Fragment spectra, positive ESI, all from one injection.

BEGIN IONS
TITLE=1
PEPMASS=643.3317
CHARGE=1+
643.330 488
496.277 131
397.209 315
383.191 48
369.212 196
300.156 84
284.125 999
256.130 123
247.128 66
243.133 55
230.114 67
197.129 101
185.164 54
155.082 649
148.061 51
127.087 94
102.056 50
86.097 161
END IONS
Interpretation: C28H47N6O11+; most likely C28H46N6O11 as [M+H]+. No structure assigned. Likely class: Polypeptides. Eluted at 1.8 min.
Fragment ions: m/z 86.097 C5H12N+; m/z 102.056 C4H8NO2+; m/z 127.087 C6H11N2O+; m/z 148.061 C5H10NO4+; m/z 155.082 C7H11N2O2+; m/z 185.164 C10H21N2O+; m/z 197.129 C10H17N2O2+; m/z 230.114 C9H16N3O4+; m/z 247.128 C10H19N2O5+; m/z 256.130 C11H18N3O4+; m/z 284.125 C12H18N3O5+; m/z 300.156 C13H22N3O5+; m/z 643.330 precursor

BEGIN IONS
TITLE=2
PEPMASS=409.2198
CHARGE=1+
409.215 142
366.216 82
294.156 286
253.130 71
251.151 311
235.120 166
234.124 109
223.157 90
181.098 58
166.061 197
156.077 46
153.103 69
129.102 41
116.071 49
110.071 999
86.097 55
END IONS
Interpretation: C18H29N6O5+; most likely C18H28N6O5 as [M+H]+. No structure assigned. Eluted at 1.8 min.
Ranked candidates for C18H28N6O5 [M+H]+: 13% CC(C)CC(NC(N)=O)C(=O)NC(Cc1cnc[nH]1)C(=O)N1CCCC1C(=O)O (in silico); 87% other
Fragment ions: m/z 86.097 C5H12N+; m/z 110.071 C5H8N3+; m/z 116.071 C5H10NO2+; m/z 129.102 C6H13N2O+; m/z 153.103 C8H13N2O+; m/z 156.077 C6H10N3O2+; m/z 166.061 C7H8N3O2+; m/z 181.098 C9H13N2O2+; m/z 234.124 C12H16N3O2+; m/z 235.120 C11H15N4O2+; m/z 251.151 C12H19N4O2+; m/z 253.130 C11H17N4O3+; m/z 294.156 C13H20N5O3+; m/z 366.216 C17H28N5O4+ loss of HNCO; m/z 409.215 precursor

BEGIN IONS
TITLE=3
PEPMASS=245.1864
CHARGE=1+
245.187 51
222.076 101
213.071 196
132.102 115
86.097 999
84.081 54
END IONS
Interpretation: C12H25N2O3+; most likely C12H24N2O3 as [M+H]+. No structure assigned. Likely class: Carboxylic acids and derivatives. Eluted at 1.9 min.
Ranked candidates for C12H24N2O3 [M+H]+: 22% Leucylleucine, CC(C)CC(N)C(=O)NC(CC(C)C)C(=O)O; 10% H-Leu-Ile-OH, CCC(C)C(NC(=O)C(N)CC(C)C)C(=O)O; 68% other
Fragment ions: m/z 84.081 C5H10N+; m/z 86.097 C5H12N+; m/z 132.102 C6H14NO2+; m/z 245.187 precursor

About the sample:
Species: Bacillus subtilis
Mass spectrometer: Q Exactive
Title: Bacillus-Fungus interaction IV
Keywords: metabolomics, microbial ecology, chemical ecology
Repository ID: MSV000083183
